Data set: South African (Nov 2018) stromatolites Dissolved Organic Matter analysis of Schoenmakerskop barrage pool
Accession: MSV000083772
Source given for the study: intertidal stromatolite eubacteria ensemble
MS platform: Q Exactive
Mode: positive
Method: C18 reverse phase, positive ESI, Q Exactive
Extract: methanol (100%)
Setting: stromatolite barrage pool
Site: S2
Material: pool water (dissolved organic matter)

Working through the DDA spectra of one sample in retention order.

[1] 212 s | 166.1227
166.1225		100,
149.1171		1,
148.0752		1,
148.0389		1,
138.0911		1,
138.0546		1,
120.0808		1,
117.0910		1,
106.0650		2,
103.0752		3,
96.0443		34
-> The ion is C10H16NO+.
Annotated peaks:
166.1225 = C10H16NO+ precursor
106.0650 = C7H8N+ (C3H8O lost)
96.0443 = C5H6NO+ (C5H10 lost)

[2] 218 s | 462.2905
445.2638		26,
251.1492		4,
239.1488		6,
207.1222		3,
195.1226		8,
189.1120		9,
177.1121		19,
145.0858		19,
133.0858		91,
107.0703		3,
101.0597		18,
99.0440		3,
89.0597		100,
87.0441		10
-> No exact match. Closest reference: undecaethylene glycol, OCCOCCOCCOCCOCCOCCOCCOCCOCCOCCOCCO ([M+NH4]+ 520.3328), shifted by -58.0419 (-C3H6O). Formula C19H40O11, [M+NH4]+. Treat the relationship as a lead only.
Annotated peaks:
445.2638 = C19H41O11+ (NH3 lost)
177.1121 = C8H17O4+
133.0858 = C6H13O3+
89.0597 = C4H9O2+
87.0441 = C4H7O2+

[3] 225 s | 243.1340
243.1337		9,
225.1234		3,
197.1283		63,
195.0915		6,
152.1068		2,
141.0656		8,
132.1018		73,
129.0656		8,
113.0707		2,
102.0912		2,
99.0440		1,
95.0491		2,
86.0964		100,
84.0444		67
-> Ion C11H19N2O4+, likely [M+H]+ of C11H18N2O4; structure open.
Possible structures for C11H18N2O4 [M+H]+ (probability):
3-(5-butan-2-yl-3,6-dioxopiperazin-2-yl)propanoic acid, CCC(C)C1NC(=O)C(CCC(=O)O)NC1=O (4%)
PyroglutamylIsoleucine, CCC(C)C(NC(=O)C1CCC(=O)N1)C(=O)O (4%)
Pyroglutamylleucine, CC(C)CC(NC(=O)C1CCC(=O)N1)C(=O)O (4%)
something else (88%)
Annotated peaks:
243.1337 = C11H19N2O4+ precursor
197.1283 = C10H17N2O2+ (CH2O2 lost)
141.0656 = C6H9N2O2+
132.1018 = C6H14NO2+
129.0656 = C5H9N2O2+
86.0964 = C5H12N+
84.0444 = C4H6NO+

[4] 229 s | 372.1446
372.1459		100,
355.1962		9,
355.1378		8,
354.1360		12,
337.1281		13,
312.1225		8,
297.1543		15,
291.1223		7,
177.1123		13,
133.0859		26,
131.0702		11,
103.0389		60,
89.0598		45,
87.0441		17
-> Ion formula probably C20H22NO6+.
Annotated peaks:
372.1459 = C20H22NO6+ precursor
312.1225 = C18H18NO4+ (C2H4O2 lost)
291.1223 = C16H19O5+ (C4H3NO lost)
133.0859 = C6H13O3+
131.0702 = C6H11O3+
103.0389 = C4H7O3+
89.0598 = C4H9O2+
87.0441 = C4H7O2+

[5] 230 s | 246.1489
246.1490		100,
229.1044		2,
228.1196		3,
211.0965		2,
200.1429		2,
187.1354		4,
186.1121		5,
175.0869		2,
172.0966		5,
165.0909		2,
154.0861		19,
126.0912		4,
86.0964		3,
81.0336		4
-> The ion is C15H20NO2+.
Annotated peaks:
246.1490 = C15H20NO2+ precursor
200.1429 = C14H18N+ (CH2O2 lost)
187.1354 = C13H17N+•
165.0909 = C10H13O2+ (C5H7N lost)
154.0861 = C8H12NO2+ (C7H8 lost)
126.0912 = C7H12NO+
86.0964 = C5H12N+
81.0336 = C5H5O+
